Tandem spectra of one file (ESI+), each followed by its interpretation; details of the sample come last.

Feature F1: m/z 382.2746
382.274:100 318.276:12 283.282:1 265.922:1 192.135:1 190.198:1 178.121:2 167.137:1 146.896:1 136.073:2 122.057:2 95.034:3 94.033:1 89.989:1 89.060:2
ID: No annotation. CE 27.5.

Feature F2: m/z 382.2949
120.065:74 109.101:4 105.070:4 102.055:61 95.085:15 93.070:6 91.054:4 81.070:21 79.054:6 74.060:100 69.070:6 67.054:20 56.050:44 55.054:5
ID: Ion formula C22H40NO4+; adduct and structure open. Estimated probability 1.00. CE 27.5.

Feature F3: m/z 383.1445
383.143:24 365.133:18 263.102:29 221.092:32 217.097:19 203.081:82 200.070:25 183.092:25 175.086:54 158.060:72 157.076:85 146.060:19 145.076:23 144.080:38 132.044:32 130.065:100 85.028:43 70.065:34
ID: Likely formula C17H22N2O8 ([M+H]+, ion C17H23N2O8+). Estimated probability 0.91. CE 27.5.

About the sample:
Source given for the study: Glycine max
Mass spectrometer: Q Exactive
Title: Reference metabolome of Glycine max, several tissues, redundant spectra removed
